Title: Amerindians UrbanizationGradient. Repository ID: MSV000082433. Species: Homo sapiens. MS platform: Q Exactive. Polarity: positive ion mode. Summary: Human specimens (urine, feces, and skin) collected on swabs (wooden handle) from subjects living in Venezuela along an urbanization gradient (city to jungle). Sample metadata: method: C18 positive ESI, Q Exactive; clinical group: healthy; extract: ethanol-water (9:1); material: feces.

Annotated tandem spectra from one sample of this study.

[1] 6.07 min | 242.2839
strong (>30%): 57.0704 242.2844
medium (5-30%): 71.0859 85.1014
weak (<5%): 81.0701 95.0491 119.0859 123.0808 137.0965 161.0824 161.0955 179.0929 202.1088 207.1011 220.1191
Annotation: Ion formula C16H36N+; adduct and structure open. (p = 1.00).
Fragment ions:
m/z 57.0704 C4H9+
m/z 71.0859 C5H11+
m/z 85.1014 C6H13+
m/z 242.2844 C16H36N+ precursor

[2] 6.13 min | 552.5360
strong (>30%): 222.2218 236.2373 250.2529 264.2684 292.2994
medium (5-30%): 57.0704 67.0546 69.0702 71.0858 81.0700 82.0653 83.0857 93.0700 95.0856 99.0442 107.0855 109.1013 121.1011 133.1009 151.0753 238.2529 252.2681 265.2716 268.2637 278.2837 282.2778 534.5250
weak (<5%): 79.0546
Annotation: Lipid: Cer 35:1;O2 (C35H69NO3, [M+H]+).
Fragment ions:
m/z 57.0704 C4H9+
m/z 67.0546 C5H7+
m/z 69.0702 C5H9+
m/z 71.0858 C5H11+
m/z 79.0546 C6H7+
m/z 81.0700 C6H9+
m/z 82.0653 C5H8N+
m/z 83.0857 C6H11+
m/z 93.0700 C7H9+
m/z 95.0856 C7H11+
m/z 99.0442 C5H7O2+
m/z 107.0855 C8H11+
m/z 109.1013 C8H13+
m/z 151.0753 C9H11O2+
m/z 222.2218 C15H28N+
m/z 236.2373 C16H30N+
m/z 238.2529 C16H32N+
m/z 250.2529 C17H32N+
m/z 252.2681 C17H34N+
m/z 264.2684 C18H34N+
m/z 268.2637 C17H34NO+
m/z 278.2837 C19H36N+
m/z 282.2778 C18H36NO+
m/z 292.2994 C20H38N+
m/z 534.5250 C35H68NO2+

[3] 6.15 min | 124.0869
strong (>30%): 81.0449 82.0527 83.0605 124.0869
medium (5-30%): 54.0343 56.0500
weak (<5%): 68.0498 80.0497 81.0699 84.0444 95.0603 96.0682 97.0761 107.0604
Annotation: Ion formula C6H10N3+; adduct and structure open. (p = 1.00).
Fragment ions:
m/z 54.0343 C3H4N+
m/z 56.0500 C3H6N+
m/z 68.0498 C4H6N+
m/z 81.0449 C4H5N2+
m/z 83.0605 C4H7N2+
m/z 95.0603 C5H7N2+
m/z 97.0761 C5H9N2+
m/z 107.0604 C6H7N2+
m/z 124.0869 C6H10N3+ precursor

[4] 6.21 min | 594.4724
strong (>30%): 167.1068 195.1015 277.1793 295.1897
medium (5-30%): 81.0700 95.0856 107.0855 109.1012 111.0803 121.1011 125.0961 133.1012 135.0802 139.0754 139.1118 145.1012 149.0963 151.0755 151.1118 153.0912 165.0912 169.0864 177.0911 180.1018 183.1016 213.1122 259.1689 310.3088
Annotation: Ion C35H64NO6+, likely [M+NH4]+ of C35H60O6; structure open. (p = 0.94).
Fragment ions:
m/z 81.0700 C6H9+
m/z 95.0856 C7H11+
m/z 107.0855 C8H11+
m/z 109.1012 C8H13+
m/z 111.0803 C7H11O+
m/z 135.0802 C9H11O+
m/z 139.0754 C8H11O2+
m/z 139.1118 C9H15O+
m/z 145.1012 C11H13+
m/z 149.0963 C10H13O+
m/z 151.0755 C9H11O2+
m/z 151.1118 C10H15O+
m/z 153.0912 C9H13O2+
m/z 165.0912 C10H13O2+
m/z 167.1068 C10H15O2+
m/z 169.0864 C9H13O3+
m/z 177.0911 C11H13O2+
m/z 180.1018 C10H14NO2+
m/z 183.1016 C10H15O3+
m/z 195.1015 C11H15O3+
m/z 213.1122 C11H17O4+
m/z 259.1689 C17H23O2+
m/z 277.1793 C17H25O3+
m/z 295.1897 C17H27O4+
m/z 310.3088 C20H40NO+

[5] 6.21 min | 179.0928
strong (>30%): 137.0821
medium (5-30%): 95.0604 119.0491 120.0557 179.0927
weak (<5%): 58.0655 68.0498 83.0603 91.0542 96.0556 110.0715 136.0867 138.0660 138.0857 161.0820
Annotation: Ion formula C8H11N4O+; adduct and structure open. (p = 0.99).
Fragment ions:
m/z 95.0604 C5H7N2+
m/z 110.0715 C5H8N3+
m/z 120.0557 C6H6N3+
m/z 137.0821 C6H9N4+
m/z 161.0820 C8H9N4+
m/z 179.0927 C8H11N4O+ precursor

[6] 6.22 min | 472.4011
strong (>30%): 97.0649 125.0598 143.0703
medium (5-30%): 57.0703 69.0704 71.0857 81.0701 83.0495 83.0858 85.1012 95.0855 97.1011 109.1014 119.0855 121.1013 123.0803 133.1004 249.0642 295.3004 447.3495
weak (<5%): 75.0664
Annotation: Ion C27H54NO5+, likely [M+NH4]+ of C27H50O5; structure open. (p = 0.96).
Fragment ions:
m/z 57.0703 C4H9+
m/z 69.0704 C5H9+
m/z 71.0857 C5H11+
m/z 81.0701 C6H9+
m/z 83.0495 C5H7O+
m/z 83.0858 C6H11+
m/z 85.1012 C6H13+
m/z 95.0855 C7H11+
m/z 97.0649 C6H9O+
m/z 97.1011 C7H13+
m/z 109.1014 C8H13+
m/z 119.0855 C9H11+
m/z 125.0598 C7H9O2+
m/z 143.0703 C7H11O3+
m/z 295.3004 C20H39O+

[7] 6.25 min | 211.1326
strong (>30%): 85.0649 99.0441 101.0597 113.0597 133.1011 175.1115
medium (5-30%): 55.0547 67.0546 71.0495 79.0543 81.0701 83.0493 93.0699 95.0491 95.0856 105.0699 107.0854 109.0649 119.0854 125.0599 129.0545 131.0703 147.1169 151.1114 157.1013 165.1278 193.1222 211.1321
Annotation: Ion formula C12H19O3+; adduct and structure open. (p = 1.00).
Fragment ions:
m/z 55.0547 C4H7+
m/z 67.0546 C5H7+
m/z 71.0495 C4H7O+
m/z 79.0543 C6H7+
m/z 81.0701 C6H9+
m/z 83.0493 C5H7O+
m/z 85.0649 C5H9O+
m/z 93.0699 C7H9+
m/z 95.0491 C6H7O+
m/z 95.0856 C7H11+
m/z 99.0441 C5H7O2+
m/z 101.0597 C5H9O2+
m/z 105.0699 C8H9+
m/z 107.0854 C8H11+
m/z 109.0649 C7H9O+
m/z 113.0597 C6H9O2+
m/z 119.0854 C9H11+
m/z 125.0599 C7H9O2+
m/z 129.0545 C6H9O3+
m/z 131.0703 C6H11O3+
m/z 147.1169 C11H15+
m/z 151.1114 C10H15O+
m/z 157.1013 C12H13+
m/z 165.1278 C11H17O+
m/z 175.1115 C12H15O+
m/z 193.1222 C12H17O2+
m/z 211.1321 C12H19O3+ precursor

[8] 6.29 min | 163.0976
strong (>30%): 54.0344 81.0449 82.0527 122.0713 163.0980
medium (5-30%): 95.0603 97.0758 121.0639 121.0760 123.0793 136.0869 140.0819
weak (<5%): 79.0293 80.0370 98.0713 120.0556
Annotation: Ion formula C8H11N4+; adduct and structure open. (p = 1.00).
Fragment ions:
m/z 54.0344 C3H4N+
m/z 81.0449 C4H5N2+
m/z 95.0603 C5H7N2+
m/z 97.0758 C5H9N2+
m/z 121.0639 C6H7N3+•
m/z 121.0760 C7H9N2+
m/z 122.0713 C6H8N3+
m/z 136.0869 C7H10N3+
m/z 163.0980 C8H11N4+ precursor

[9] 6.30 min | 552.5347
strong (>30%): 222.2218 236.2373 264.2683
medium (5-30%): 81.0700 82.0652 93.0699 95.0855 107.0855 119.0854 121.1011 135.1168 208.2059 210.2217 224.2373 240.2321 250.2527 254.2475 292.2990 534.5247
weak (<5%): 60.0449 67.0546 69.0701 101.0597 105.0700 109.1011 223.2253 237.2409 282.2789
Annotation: Cer 35:1;O2, C35H69NO3, [M+H]+; ceramide by its class-specific fragments.
Fragment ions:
m/z 60.0449 C2H6NO+
m/z 67.0546 C5H7+
m/z 81.0700 C6H9+
m/z 82.0652 C5H8N+
m/z 93.0699 C7H9+
m/z 95.0855 C7H11+
m/z 101.0597 C5H9O2+
m/z 107.0855 C8H11+
m/z 119.0854 C9H11+
m/z 135.1168 C10H15+
m/z 208.2059 C14H26N+
m/z 210.2217 C14H28N+
m/z 222.2218 C15H28N+
m/z 224.2373 C15H30N+
m/z 236.2373 C16H30N+
m/z 240.2321 C15H30NO+
m/z 250.2527 C17H32N+
m/z 254.2475 C16H32NO+
m/z 264.2683 C18H34N+
m/z 292.2990 C20H38N+
m/z 534.5247 C35H68NO2+

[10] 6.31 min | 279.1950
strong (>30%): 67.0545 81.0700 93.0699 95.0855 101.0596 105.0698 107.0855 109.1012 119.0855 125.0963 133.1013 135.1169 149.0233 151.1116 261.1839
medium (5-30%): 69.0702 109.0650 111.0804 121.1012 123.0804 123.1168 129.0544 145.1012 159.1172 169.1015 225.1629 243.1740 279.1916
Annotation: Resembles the [M+H]+ spectrum of b-Caryophyllene oxide (C=C1CCC2OC2(C)CCC2C1CC2(C)C, m/z 221.1900); the precursor differs by +C2H2O2. Likely C17H26O3, observed as [M+H]+. Treat the relationship as a lead only.
Fragment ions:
m/z 67.0545 C5H7+
m/z 69.0702 C5H9+
m/z 81.0700 C6H9+
m/z 93.0699 C7H9+
m/z 95.0855 C7H11+
m/z 105.0698 C8H9+
m/z 107.0855 C8H11+
m/z 109.0650 C7H9O+
m/z 109.1012 C8H13+
m/z 111.0804 C7H11O+
m/z 119.0855 C9H11+
m/z 123.1168 C9H15+
m/z 129.0544 C6H9O3+
m/z 135.1169 C10H15+
m/z 145.1012 C11H13+
m/z 151.1116 C10H15O+
m/z 159.1172 C12H15+
m/z 261.1839 C17H25O2+

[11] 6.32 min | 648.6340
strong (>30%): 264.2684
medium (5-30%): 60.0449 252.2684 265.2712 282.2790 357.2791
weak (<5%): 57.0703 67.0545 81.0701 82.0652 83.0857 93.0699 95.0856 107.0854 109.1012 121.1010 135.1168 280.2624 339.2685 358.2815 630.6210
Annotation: Lipid Cer 42:2;O2 (C42H81NO3, [M+H]+); chains and positions are not fixed. (p = 0.94).
Fragment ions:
m/z 60.0449 C2H6NO+
m/z 81.0701 C6H9+
m/z 82.0652 C5H8N+
m/z 95.0856 C7H11+
m/z 109.1012 C8H13+
m/z 252.2684 C17H34N+
m/z 264.2684 C18H34N+
m/z 280.2624 C18H34NO+
m/z 282.2790 C18H36NO+

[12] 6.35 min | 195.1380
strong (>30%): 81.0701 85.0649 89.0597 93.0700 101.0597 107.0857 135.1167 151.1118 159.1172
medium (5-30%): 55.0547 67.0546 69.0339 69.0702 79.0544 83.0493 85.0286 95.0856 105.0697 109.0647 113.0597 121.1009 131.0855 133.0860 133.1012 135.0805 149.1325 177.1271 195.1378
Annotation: Ion formula C12H19O2+; adduct and structure open. (p = 1.00).
Fragment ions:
m/z 55.0547 C4H7+
m/z 67.0546 C5H7+
m/z 69.0339 C4H5O+
m/z 69.0702 C5H9+
m/z 79.0544 C6H7+
m/z 81.0701 C6H9+
m/z 83.0493 C5H7O+
m/z 85.0286 C4H5O2+
m/z 85.0649 C5H9O+
m/z 93.0700 C7H9+
m/z 95.0856 C7H11+
m/z 101.0597 C5H9O2+
m/z 105.0697 C8H9+
m/z 107.0857 C8H11+
m/z 109.0647 C7H9O+
m/z 113.0597 C6H9O2+
m/z 131.0855 C10H11+
m/z 135.0805 C9H11O+
m/z 135.1167 C10H15+
m/z 149.1325 C11H17+
m/z 151.1118 C10H15O+
m/z 159.1172 C12H15+
m/z 177.1271 C12H17O+
m/z 195.1378 C12H19O2+ precursor

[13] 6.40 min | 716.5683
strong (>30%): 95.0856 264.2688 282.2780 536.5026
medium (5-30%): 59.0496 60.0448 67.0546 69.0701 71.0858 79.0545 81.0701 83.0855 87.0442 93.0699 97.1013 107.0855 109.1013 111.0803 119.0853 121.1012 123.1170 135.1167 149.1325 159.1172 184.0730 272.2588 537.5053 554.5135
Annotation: Ion formula C40H78NO9+; adduct and structure open. Likely class: Sphingolipids. (p = 0.99).
Fragment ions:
m/z 59.0496 C3H7O+
m/z 60.0448 C2H6NO+
m/z 67.0546 C5H7+
m/z 69.0701 C5H9+
m/z 71.0858 C5H11+
m/z 79.0545 C6H7+
m/z 81.0701 C6H9+
m/z 83.0855 C6H11+
m/z 87.0442 C4H7O2+
m/z 93.0699 C7H9+
m/z 95.0856 C7H11+
m/z 97.1013 C7H13+
m/z 107.0855 C8H11+
m/z 109.1013 C8H13+
m/z 111.0803 C7H11O+
m/z 119.0853 C9H11+
m/z 123.1170 C9H15+
m/z 135.1167 C10H15+
m/z 149.1325 C11H17+
m/z 159.1172 C12H15+
m/z 264.2688 C18H34N+
m/z 272.2588 C16H34NO2+
m/z 282.2780 C18H36NO+
m/z 536.5026 C34H66NO3+
m/z 554.5135 C34H68NO4+

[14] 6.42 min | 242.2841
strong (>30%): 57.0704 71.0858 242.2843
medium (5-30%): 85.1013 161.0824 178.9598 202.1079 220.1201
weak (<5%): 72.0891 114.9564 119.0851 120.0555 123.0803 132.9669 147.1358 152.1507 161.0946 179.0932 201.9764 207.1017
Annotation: Ion formula C16H36N+; adduct and structure open. Likely class: Organonitrogen compounds. May be an in-source fragment. (p = 1.00).
Fragment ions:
m/z 57.0704 C4H9+
m/z 71.0858 C5H11+
m/z 85.1013 C6H13+
m/z 242.2843 C16H36N+ precursor

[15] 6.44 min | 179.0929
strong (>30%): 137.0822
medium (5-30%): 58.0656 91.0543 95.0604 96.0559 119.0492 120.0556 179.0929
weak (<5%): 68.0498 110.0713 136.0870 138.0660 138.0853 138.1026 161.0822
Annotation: Ion formula C8H11N4O+; adduct and structure open. (p = 0.99).
Fragment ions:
m/z 58.0656 C3H8N+
m/z 95.0604 C5H7N2+
m/z 96.0559 C4H6N3+
m/z 110.0713 C5H8N3+
m/z 120.0556 C6H6N3+
m/z 137.0822 C6H9N4+
m/z 161.0822 C8H9N4+
m/z 179.0929 C8H11N4O+ precursor

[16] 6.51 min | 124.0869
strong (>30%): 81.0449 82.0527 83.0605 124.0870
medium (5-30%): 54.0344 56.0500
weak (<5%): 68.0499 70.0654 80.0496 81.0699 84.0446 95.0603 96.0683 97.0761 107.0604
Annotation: Ion formula C6H10N3+; adduct and structure open. (p = 1.00).
Fragment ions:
m/z 54.0344 C3H4N+
m/z 56.0500 C3H6N+
m/z 68.0499 C4H6N+
m/z 81.0449 C4H5N2+
m/z 83.0605 C4H7N2+
m/z 95.0603 C5H7N2+
m/z 97.0761 C5H9N2+
m/z 107.0604 C6H7N2+
m/z 124.0870 C6H10N3+ precursor

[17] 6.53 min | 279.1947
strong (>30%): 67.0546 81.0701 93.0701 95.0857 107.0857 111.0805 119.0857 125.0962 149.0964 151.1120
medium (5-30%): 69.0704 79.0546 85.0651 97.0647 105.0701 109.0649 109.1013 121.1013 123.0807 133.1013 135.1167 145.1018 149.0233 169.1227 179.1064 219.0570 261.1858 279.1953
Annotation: Ion formula C17H27O3+; adduct and structure open. (p = 1.00).
Fragment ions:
m/z 67.0546 C5H7+
m/z 69.0704 C5H9+
m/z 79.0546 C6H7+
m/z 81.0701 C6H9+
m/z 85.0651 C5H9O+
m/z 93.0701 C7H9+
m/z 95.0857 C7H11+
m/z 97.0647 C6H9O+
m/z 105.0701 C8H9+
m/z 107.0857 C8H11+
m/z 109.0649 C7H9O+
m/z 109.1013 C8H13+
m/z 111.0805 C7H11O+
m/z 119.0857 C9H11+
m/z 135.1167 C10H15+
m/z 145.1018 C11H13+
m/z 149.0964 C10H13O+
m/z 151.1120 C10H15O+
m/z 169.1227 C10H17O2+
m/z 179.1064 C11H15O2+
m/z 261.1858 C17H25O2+
m/z 279.1953 C17H27O3+ precursor

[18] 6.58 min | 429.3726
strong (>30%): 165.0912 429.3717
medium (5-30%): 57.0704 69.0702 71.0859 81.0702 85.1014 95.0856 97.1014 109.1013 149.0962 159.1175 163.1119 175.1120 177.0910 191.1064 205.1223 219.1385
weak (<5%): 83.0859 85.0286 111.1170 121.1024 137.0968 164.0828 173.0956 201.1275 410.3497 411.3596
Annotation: Ion formula C29H49O2+; adduct and structure open. (p = 0.99).
Fragment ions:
m/z 57.0704 C4H9+
m/z 69.0702 C5H9+
m/z 71.0859 C5H11+
m/z 81.0702 C6H9+
m/z 85.1014 C6H13+
m/z 95.0856 C7H11+
m/z 97.1014 C7H13+
m/z 109.1013 C8H13+
m/z 149.0962 C10H13O+
m/z 159.1175 C12H15+
m/z 163.1119 C11H15O+
m/z 165.0912 C10H13O2+
m/z 175.1120 C12H15O+
m/z 177.0910 C11H13O2+
m/z 191.1064 C12H15O2+
m/z 205.1223 C13H17O2+
m/z 219.1385 C14H19O2+
m/z 429.3717 C29H49O2+ precursor
Possible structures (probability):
12% Cc1c(C)c2c(c(C)c1O)C=CC(C)(CCCC(C)CCCC(C)CCCC(C)C)O2 as [M+H]+
9% Tocopherylquinone, CC1=C(C)C(=O)C(CCC(C)(O)CCCC(C)CCCC(C)CCCC(C)C)=C(C)C1=O as [M+H-H2O]+
4% Cc1c(C)c2c(c(C)c1O)CCC(C)(CCCC(C)CCCC(C)CCCC(C)(C)O)O2 as [M+H-H2O]+
3% 13-hydroxy-alpha-tocopherol, Cc1c(C)c2c(c(C)c1O)CCC(C)(CCCC(C)CCCC(C)CCCC(C)CO)O2 as [M+H-H2O]+
72% not listed

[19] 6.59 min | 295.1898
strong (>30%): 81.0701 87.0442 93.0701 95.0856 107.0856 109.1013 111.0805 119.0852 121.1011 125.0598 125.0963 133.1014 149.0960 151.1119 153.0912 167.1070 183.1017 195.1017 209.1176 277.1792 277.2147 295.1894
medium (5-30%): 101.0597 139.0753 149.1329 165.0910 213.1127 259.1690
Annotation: Ion formula C17H27O4+; adduct and structure open. (p = 0.99).
Fragment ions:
m/z 81.0701 C6H9+
m/z 87.0442 C4H7O2+
m/z 93.0701 C7H9+
m/z 95.0856 C7H11+
m/z 101.0597 C5H9O2+
m/z 107.0856 C8H11+
m/z 109.1013 C8H13+
m/z 111.0805 C7H11O+
m/z 119.0852 C9H11+
m/z 125.0598 C7H9O2+
m/z 139.0753 C8H11O2+
m/z 149.0960 C10H13O+
m/z 149.1329 C11H17+
m/z 151.1119 C10H15O+
m/z 153.0912 C9H13O2+
m/z 165.0910 C10H13O2+
m/z 167.1070 C10H15O2+
m/z 183.1017 C10H15O3+
m/z 195.1017 C11H15O3+
m/z 209.1176 C12H17O3+
m/z 213.1127 C11H17O4+
m/z 259.1690 C17H23O2+
m/z 277.1792 C17H25O3+
m/z 295.1894 C17H27O4+ precursor

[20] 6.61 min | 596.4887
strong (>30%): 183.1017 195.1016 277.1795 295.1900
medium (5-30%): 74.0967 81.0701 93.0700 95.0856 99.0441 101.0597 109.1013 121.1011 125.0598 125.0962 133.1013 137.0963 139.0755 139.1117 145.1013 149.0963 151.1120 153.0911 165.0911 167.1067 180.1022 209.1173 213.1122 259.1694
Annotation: Ion C35H66NO6+, likely [M+NH4]+ of C35H62O6; structure open. (p = 0.93).
Fragment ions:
m/z 81.0701 C6H9+
m/z 93.0700 C7H9+
m/z 95.0856 C7H11+
m/z 99.0441 C5H7O2+
m/z 101.0597 C5H9O2+
m/z 109.1013 C8H13+
m/z 125.0598 C7H9O2+
m/z 137.0963 C9H13O+
m/z 139.0755 C8H11O2+
m/z 139.1117 C9H15O+
m/z 145.1013 C11H13+
m/z 149.0963 C10H13O+
m/z 151.1120 C10H15O+
m/z 153.0911 C9H13O2+
m/z 165.0911 C10H13O2+
m/z 167.1067 C10H15O2+
m/z 180.1022 C10H14NO2+
m/z 183.1017 C10H15O3+
m/z 195.1016 C11H15O3+
m/z 209.1173 C12H17O3+
m/z 213.1122 C11H17O4+
m/z 259.1694 C17H23O2+
m/z 277.1795 C17H25O3+
m/z 295.1900 C17H27O4+

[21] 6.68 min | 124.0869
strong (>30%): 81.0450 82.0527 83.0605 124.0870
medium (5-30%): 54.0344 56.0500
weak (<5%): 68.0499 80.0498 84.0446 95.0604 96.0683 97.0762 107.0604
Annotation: Ion formula C6H10N3+; adduct and structure open. (p = 1.00).
Fragment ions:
m/z 54.0344 C3H4N+
m/z 56.0500 C3H6N+
m/z 68.0499 C4H6N+
m/z 81.0450 C4H5N2+
m/z 83.0605 C4H7N2+
m/z 95.0604 C5H7N2+
m/z 97.0762 C5H9N2+
m/z 107.0604 C6H7N2+
m/z 124.0870 C6H10N3+ precursor

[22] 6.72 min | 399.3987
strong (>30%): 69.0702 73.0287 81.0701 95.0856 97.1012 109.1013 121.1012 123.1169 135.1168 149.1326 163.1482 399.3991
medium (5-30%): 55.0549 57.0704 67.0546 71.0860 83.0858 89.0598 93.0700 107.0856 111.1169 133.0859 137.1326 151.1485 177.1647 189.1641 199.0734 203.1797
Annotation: Ion formula C29H51+; adduct and structure open. (p = 0.92).
Fragment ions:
m/z 55.0549 C4H7+
m/z 57.0704 C4H9+
m/z 67.0546 C5H7+
m/z 69.0702 C5H9+
m/z 71.0860 C5H11+
m/z 81.0701 C6H9+
m/z 83.0858 C6H11+
m/z 93.0700 C7H9+
m/z 95.0856 C7H11+
m/z 97.1012 C7H13+
m/z 107.0856 C8H11+
m/z 109.1013 C8H13+
m/z 111.1169 C8H15+
m/z 123.1169 C9H15+
m/z 135.1168 C10H15+
m/z 137.1326 C10H17+
m/z 149.1326 C11H17+
m/z 151.1485 C11H19+
m/z 163.1482 C12H19+
m/z 177.1647 C13H21+
m/z 189.1641 C14H21+
m/z 203.1797 C15H23+
m/z 399.3991 C29H51+ precursor
